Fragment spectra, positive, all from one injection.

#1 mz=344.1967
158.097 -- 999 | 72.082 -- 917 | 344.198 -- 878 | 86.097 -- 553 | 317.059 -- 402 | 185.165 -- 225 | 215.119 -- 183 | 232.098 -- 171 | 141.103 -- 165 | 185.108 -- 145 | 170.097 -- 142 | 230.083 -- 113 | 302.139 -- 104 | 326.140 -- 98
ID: Ion formula probably C19H26N3O3+. This ion alone may not settle the call. Eluted at 8.8 min.
Annotated peaks: m/z 72.082 C4H10N+ | m/z 86.097 C5H12N+ | m/z 141.103 C7H13N2O+ | m/z 158.097 C11H12N+ | m/z 170.097 C12H12N+ | m/z 185.108 C12H13N2+ | m/z 185.165 C10H21N2O+ | m/z 215.119 C13H15N2O+ | m/z 230.083 C13H12NO3+ | m/z 232.098 C13H14NO3+ | m/z 344.198 precursor

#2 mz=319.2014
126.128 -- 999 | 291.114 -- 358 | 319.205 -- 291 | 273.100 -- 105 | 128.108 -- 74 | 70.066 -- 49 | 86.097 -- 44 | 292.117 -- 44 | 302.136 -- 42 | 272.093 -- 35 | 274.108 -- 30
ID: Likely formula C18H26N2O3 ([M+H]+, ion C18H27N2O3+). Eluted at 8.8 min.
Annotated peaks: m/z 70.066 C4H8N+ | m/z 86.097 C5H12N+ | m/z 126.128 C8H16N+ | m/z 128.108 C7H14NO+ | m/z 319.205 precursor

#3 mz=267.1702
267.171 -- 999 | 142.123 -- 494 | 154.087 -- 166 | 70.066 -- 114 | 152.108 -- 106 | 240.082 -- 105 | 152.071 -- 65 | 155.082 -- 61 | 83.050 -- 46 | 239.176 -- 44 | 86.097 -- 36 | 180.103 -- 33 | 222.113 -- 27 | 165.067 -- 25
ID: The ion is C14H23N2O3+. Eluted at 8.8 min.
Annotated peaks: m/z 70.066 C4H8N+ | m/z 83.050 C5H7O+ | m/z 86.097 C5H12N+ | m/z 142.123 C8H16NO+ | m/z 152.071 C8H10NO2+ | m/z 152.108 C9H14NO+ | m/z 154.087 C8H12NO2+ | m/z 155.082 C7H11N2O2+ | m/z 165.067 C8H9N2O2+ | m/z 180.103 C10H14NO2+ loss of C4H9NO | m/z 222.113 C12H16NO3+ loss of C2H7N | m/z 239.176 C13H23N2O2+ loss of CO | m/z 267.171 precursor

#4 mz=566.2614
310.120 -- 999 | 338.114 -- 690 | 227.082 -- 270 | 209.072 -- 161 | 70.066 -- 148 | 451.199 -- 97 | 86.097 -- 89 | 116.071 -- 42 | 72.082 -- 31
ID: Likely formula C29H35N5O7 ([M+H]+, ion C29H36N5O7+). Likely class: Carboxylic acids and derivatives. Eluted at 8.8 min.
Possible structures for C29H35N5O7 [M+H]+ (probability): Cc1nc(C(=O)NC(CCC(=O)O)C(=O)NC(CC(C)C)C(=O)N2CCCC2C(=O)O)cc2c1[nH]c1ccccc12 (in silico), p=7% | CCC(C)C(NC(=O)C(CCC(=O)O)NC(=O)c1cc2c([nH]c3ccccc32)c(C)n1)C(=O)N1CCCC1C(=O)O (in silico), p=7% | none of these, p=86%
Annotated peaks: m/z 70.066 C4H8N+ | m/z 86.097 C5H12N+ | m/z 116.071 C5H10NO2+ | m/z 209.072 C13H9N2O+ | m/z 227.082 C13H11N2O2+ | m/z 310.120 C17H16N3O3+ | m/z 338.114 C18H16N3O4+ | m/z 451.199 C24H27N4O5+

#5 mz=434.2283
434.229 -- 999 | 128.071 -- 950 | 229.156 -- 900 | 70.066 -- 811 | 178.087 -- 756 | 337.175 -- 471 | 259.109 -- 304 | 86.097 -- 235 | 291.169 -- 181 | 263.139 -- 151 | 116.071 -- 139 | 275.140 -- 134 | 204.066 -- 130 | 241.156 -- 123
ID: Likely formula C22H31N3O6 ([M+H]+, ion C22H32N3O6+). Eluted at 8.8 min.
Annotated peaks: m/z 70.066 C4H8N+ | m/z 86.097 C5H12N+ | m/z 116.071 C5H10NO2+ | m/z 128.071 C6H10NO2+ | m/z 178.087 C10H12NO2+ | m/z 204.066 C11H10NO3+ | m/z 229.156 C11H21N2O3+ | m/z 241.156 C12H21N2O3+ | m/z 259.109 C14H15N2O3+ | m/z 263.139 C14H19N2O3+ | m/z 275.140 C15H19N2O3+ | m/z 434.229 precursor

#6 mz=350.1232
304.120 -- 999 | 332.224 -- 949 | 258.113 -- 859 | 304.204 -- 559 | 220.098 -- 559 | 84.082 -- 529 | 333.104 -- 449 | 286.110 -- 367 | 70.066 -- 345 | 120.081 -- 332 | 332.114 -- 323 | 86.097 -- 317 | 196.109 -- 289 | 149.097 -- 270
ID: The ion is C17H20NO7+. Eluted at 8.8 min.
Annotated peaks: m/z 70.066 C4H8N+ | m/z 84.082 C5H10N+ | m/z 86.097 C5H12N+ | m/z 120.081 C8H10N+ | m/z 149.097 C10H13O+ | m/z 220.098 C12H14NO3+ | m/z 258.113 C15H16NO3+ loss of C2H4O4 | m/z 286.110 C16H16NO4+ loss of CH2O2 + H2O | m/z 304.120 C16H18NO5+ loss of CH2O2 | m/z 332.114 C17H18NO6+ loss of H2O

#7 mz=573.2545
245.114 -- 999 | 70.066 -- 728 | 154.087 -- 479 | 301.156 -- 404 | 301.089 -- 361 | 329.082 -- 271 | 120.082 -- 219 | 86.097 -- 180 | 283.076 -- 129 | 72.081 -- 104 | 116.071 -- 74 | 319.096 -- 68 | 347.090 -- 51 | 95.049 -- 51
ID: Formula C27H31F3N8O3 ([M+H]+), rings plus double bonds: 15. No structure assigned. Eluted at 8.8 min.
Annotated peaks: m/z 70.066 C4H8N+ | m/z 72.081 C4H10N+ | m/z 86.097 C5H12N+ | m/z 95.049 C6H7O+ | m/z 116.071 C5H10NO2+ | m/z 154.087 C8H12NO2+ | m/z 245.114 C16H15F2+ | m/z 301.089 C20H13O3+ | m/z 329.082 C14H10FN6O3+

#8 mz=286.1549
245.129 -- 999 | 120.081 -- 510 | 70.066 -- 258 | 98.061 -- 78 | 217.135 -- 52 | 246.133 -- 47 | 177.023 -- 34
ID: Ion formula probably C16H20N3O2+. Eluted at 8.8 min.
Annotated peaks: m/z 70.066 C4H8N+ | m/z 98.061 C5H8NO+ | m/z 120.081 C8H10N+ | m/z 217.135 C13H17N2O+ loss of C3H3NO | m/z 245.129 C14H17N2O2+ loss of C2H3N

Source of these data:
Source given for the study: cereal vinegar sediment (food)
MS platform: Q Exactive HF-X
Preparation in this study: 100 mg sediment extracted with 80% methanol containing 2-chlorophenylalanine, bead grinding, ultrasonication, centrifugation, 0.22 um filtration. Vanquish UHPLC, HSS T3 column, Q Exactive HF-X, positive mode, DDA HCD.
Method: positive mode, HSS T3, Q Exactive HF-X
Extract: 80% methanol
Material: cereal vinegar sediment
Dataset: LC-MS raw data for cereal vinegar sediments
